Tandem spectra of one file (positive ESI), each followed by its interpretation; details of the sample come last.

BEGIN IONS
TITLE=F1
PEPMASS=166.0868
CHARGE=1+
77.040 30
79.055 42 C6H7+ from *c1ccccc1
91.055 48 C7H7+ benzyl/tropylium
93.070 56 C7H9+ from *Cc1ccccc1
95.050 37 C6H7O+ (loss of C3H5NO)
103.055 679 C8H7+ (loss of CH5NO2)
104.058 54
105.045 110
107.050 25
118.066 16 C8H8N+ (loss of CH4O2)
119.074 21
120.081 999 C8H10N+ phenylalanine immonium
121.085 60
131.070 13
END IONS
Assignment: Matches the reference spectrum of Phenylalanine. Formula C9H11NO2, ion [M+H]+, structure c1cccc(CC(N)C(=O)O)c1. Belongs to Organic acids and derivatives / Carboxylic acids and derivatives. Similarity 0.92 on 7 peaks. Observed at 31 s.

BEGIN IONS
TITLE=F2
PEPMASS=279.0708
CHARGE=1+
69.036 79
71.014 51
81.033 54 C5H5O+ (loss of C5H10O8)
85.028 114 C4H5O2+ (loss of C6H10O7)
89.025 63
97.029 999 C5H5O2+ (loss of C5H10O7)
99.008 119 C4H3O3+ (loss of C6H12O6)
99.045 122
103.037 61
109.029 126 C6H5O2+ (loss of C4H10O7)
117.053 37
123.078 87
127.038 222 C6H7O3+ (loss of C4H8O6)
136.040 57
145.053 68
END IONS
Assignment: Ion formula C10H15O9+; adduct and structure open. Confidence 0.99. Observed at 35 s.

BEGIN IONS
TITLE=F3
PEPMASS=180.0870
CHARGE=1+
71.014 341
89.025 179
99.008 628 C4H3O3+ (loss of C2H11NO2)
100.010 62
114.007 94
117.055 198 C5H9O3+ (loss of CH5NO2)
127.039 999 C6H7O3+ (loss of 2 H2O + NH3)
128.987 40
137.022 48
145.052 38
162.992 38
END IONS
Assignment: Ion C6H14NO5+, likely [M+NH4]+ of C6H10O5; structure open. Confidence 0.98. Observed at 40 s.
Chance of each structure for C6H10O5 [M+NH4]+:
- 4-ethoxy-3-hydroxy-4-oxobutanoic acid, CCOC(=O)C(O)CC(=O)O: 0.10
- 4-ethoxy-2-hydroxy-4-oxobutanoic acid, CCOC(=O)CC(O)C(=O)O: 0.07
- ethyl (2S,3R)-2,3-dihydroxy-4-oxobutanoate, CCOC(=O)C(O)C(O)C=O: 0.04
- other: 0.79

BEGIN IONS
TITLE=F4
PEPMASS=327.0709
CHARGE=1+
71.013 14
83.050 15
89.024 16
95.051 16
99.009 22
105.044 14
107.014 29
109.028 51 C6H5O2+
111.044 45 C6H7O2+
117.055 140 C5H9O3+
125.023 25
127.039 217 C6H7O3+
135.007 22
139.038 97 C7H7O3+ (loss of C7H8O6)
143.033 42 C6H7O4+ (loss of C8H8O5)
145.050 116 C6H9O4+ (loss of C8H6O5)
153.018 999 C7H5O4+ (loss of C7H10O5)
154.023 31
163.060 32
171.030 83
177.008 20
199.038 20
217.050 45 C12H9O4+ (loss of C2H6O5)
229.053 16
245.043 65 C13H9O5+ (loss of CH6O4)
255.031 14
273.037 39
291.050 17
END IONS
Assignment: Ion C14H15O9+, likely [M+H]+ of C14H14O9; structure open. Confidence 0.93. Observed at 43 s.

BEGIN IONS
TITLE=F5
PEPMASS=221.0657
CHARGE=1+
68.998 219 C3HO2+ (loss of C5H12O5)
83.015 63
99.007 77 C4H3O3+ (loss of C4H10O4)
101.022 75
111.008 945 C5H3O3+ (loss of C3H10O4)
115.040 121 C5H7O3+ (loss of C3H6O4)
117.019 37
127.037 63
128.071 55
129.018 257 C5H5O4+ (loss of C3H8O3)
133.050 122 C5H9O4+ (loss of C3H4O3)
139.003 999
140.004 40
157.011 117
157.049 181 C7H9O4+ (loss of CH2O2 + H2O)
END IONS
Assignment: Ion C8H13O7+, likely [M+H]+ of C8H12O7; structure open. Class: Carboxylic acids and derivatives. Confidence 0.99. Observed at 51 s.
Chance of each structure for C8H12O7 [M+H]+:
- 2-(2-ethoxy-2-oxoethyl)-2-hydroxybutanedioic acid, CCOC(=O)CC(O)(CC(=O)O)C(=O)O: 0.40
- Citronensauredimethylester, COC(=O)CC(O)(CC(=O)OC)C(=O)O: 0.04
- 3-ethoxycarbonyl-3-hydroxypentanedioic acid, CCOC(=O)C(O)(CC(=O)O)CC(=O)O: 0.03
- other: 0.53

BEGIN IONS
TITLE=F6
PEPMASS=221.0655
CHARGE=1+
68.997 45 C3HO2+ (loss of C5H12O5)
83.014 45 C4H3O2+ (loss of C4H10O5)
111.008 832 C5H3O3+ (loss of C3H10O4)
115.041 95
120.082 85
129.017 205 C5H5O4+ (loss of C3H8O3)
133.048 64
139.002 999
140.007 46
157.013 145 C6H5O5+ (loss of C2H8O2)
157.051 123
176.072 47
END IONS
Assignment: Ion C8H13O7+, likely [M+H]+ of C8H12O7; structure open. Class: Carboxylic acids and derivatives. Confidence 0.99. Observed at 54 s.
Chance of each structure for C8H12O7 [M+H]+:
- 2-(2-ethoxy-2-oxoethyl)-2-hydroxybutanedioic acid, CCOC(=O)CC(O)(CC(=O)O)C(=O)O: 0.40
- Citronensauredimethylester, COC(=O)CC(O)(CC(=O)OC)C(=O)O: 0.04
- 3-ethoxycarbonyl-3-hydroxypentanedioic acid, CCOC(=O)C(O)(CC(=O)O)CC(=O)O: 0.03
- other: 0.53

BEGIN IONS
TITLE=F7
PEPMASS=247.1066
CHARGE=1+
128.064 37
129.071 222 C10H9+ (loss of C3H6N2O3)
130.065 158 C9H8N+ (loss of C4H7NO3)
131.072 87
132.079 92
144.080 155 C10H10N+ (loss of C3H5NO3)
146.059 132 C9H8NO+ (loss of C4H7NO2)
146.095 40
153.020 61
154.067 53
155.033 44
156.080 999 C11H10N+ (loss of C2H5NO3)
157.084 109
158.066 47
160.074 63
170.057 89
174.092 121 C11H12NO+ (loss of C2H3NO2)
183.066 41
184.077 58 C12H10NO+ (loss of CH5NO2)
184.097 50
190.963 36
208.977 40
226.982 38
END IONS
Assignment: Ion C13H15N2O3+, likely [M+H]+ of C13H14N2O3; structure open. Confidence 0.96. Observed at 84 s.
Chance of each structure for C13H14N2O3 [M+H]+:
- O=C(O)C1Cc2c([nH]c3ccccc23)C(CO)N1: 0.38
- 3-(2-acetyl-1H-indol-3-yl)-2-aminopropanoic acid, CC(=O)c1[nH]c2ccccc2c1CC(N)C(=O)O: 0.04
- 3-(3-acetylindol-3-yl)-2-aminopropanoic acid, CC(=O)C1(CC(N)C(=O)O)C=Nc2ccccc21: 0.03
- other: 0.55

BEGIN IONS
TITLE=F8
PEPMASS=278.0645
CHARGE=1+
71.013 39
89.023 116 C3H5O3+ (loss of C10H7NO3)
99.007 74 C4H3O3+ (loss of C9H9NO3)
108.045 999 C6H6NO+ (loss of C7H6O5)
109.048 48
117.055 248
126.055 168 C6H8NO2+ (loss of C7H4O4)
127.038 190
147.090 94
153.018 728 C7H5O4+ (loss of C6H7NO2)
154.023 51
163.060 32
186.053 32
260.053 117
END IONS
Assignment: Ion C13H12NO6+, likely [M+H]+ of C13H11NO6; structure open. Class: Benzene and substituted derivatives. Confidence 0.92. Observed at 92 s.

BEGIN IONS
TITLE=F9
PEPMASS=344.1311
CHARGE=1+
85.028 24
119.046 56
127.037 50
145.053 17
147.044 999 C9H7O2+ (loss of C6H15NO6)
148.047 65
149.049 22
153.018 178 C7H5O4+ (loss of C8H17NO4)
154.021 20
163.038 61
165.054 212 C9H9O3+ (loss of C6H13NO5)
END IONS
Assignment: Ion C15H22NO8+, likely [M+NH4]+ of C15H18O8; structure open. Confidence 0.96. Observed at 107 s.
Chance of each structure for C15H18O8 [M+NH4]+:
- Coumaroyl Hexoside, O=C(C=Cc1ccc(O)cc1)OC1OC(CO)C(O)C(O)C1O: 0.05
- O=C(O)C=Cc1ccccc1OC1OC(CO)C(O)C(O)C1O: 0.04
- O=C(C=Cc1ccccc1O)OC1OC(CO)C(O)C(O)C1O: 0.04
- other: 0.87

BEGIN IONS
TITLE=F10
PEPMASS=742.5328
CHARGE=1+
81.074 46
83.085 41 C6H11+
121.101 44 C9H13+
135.116 44 C10H15+
164.006 46
184.072 389 C5H15NO4P+
207.023 41
245.225 37
263.236 35
265.253 65 C18H33O+
266.261 42
306.278 166 C20H36NO+
337.272 99 C21H37O3+
339.293 43
575.497 58
576.503 46
599.498 86
601.518 999 C39H69O4+ (loss of C2H8NO4P)
602.519 566
603.527 277
604.526 100
605.544 61
696.457 36
END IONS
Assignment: Ion formula C41H77NO8P+; adduct and structure open. Class: Glycerophospholipids. Confidence 0.99. Observed at 589 s.

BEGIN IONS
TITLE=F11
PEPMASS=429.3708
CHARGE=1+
135.081 46 C9H11O+
136.090 35
137.095 26
145.101 26
149.096 92 C10H13O+
150.101 26
151.077 26
163.110 77
164.085 85
165.091 999 C10H13O2+
166.094 109
175.111 65 C12H15O+
177.092 135
177.126 46 C12H17O+
178.093 31
191.107 150 C12H15O2+
201.126 59
203.107 27
205.122 178 C13H17O2+
206.123 30
207.022 32
219.136 63 C14H19O2+
247.168 25
261.185 27
427.335 31
429.373 187 C29H49O2+ (precursor)
END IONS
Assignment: Ion formula C29H49O2+; adduct and structure open. Class: Prenol lipids. Confidence 0.98. Observed at 642 s.
Chance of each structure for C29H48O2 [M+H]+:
- Cc1c(C)c2c(c(C)c1O)CCC(C)(C=CCC(C)CCCC(C)CCCC(C)C)O2: 0.26
- other: 0.74

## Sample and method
Source given for the study: food metagenome
Instrument: maXis
Preparation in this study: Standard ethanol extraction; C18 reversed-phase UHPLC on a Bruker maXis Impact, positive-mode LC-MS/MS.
Study design: Untargeted metabolomics of diverse complex food samples, including condiments, sauces, spices and sweeteners, extracted with ethanol. The study is a survey of food chemistry with no designed group comparison.
This injection: extract: ethanol; method: C18 RP-UHPLC, positive mode, maXis Impact; material: sumac
Title: GFOP - Food - Plate10 complex condiments
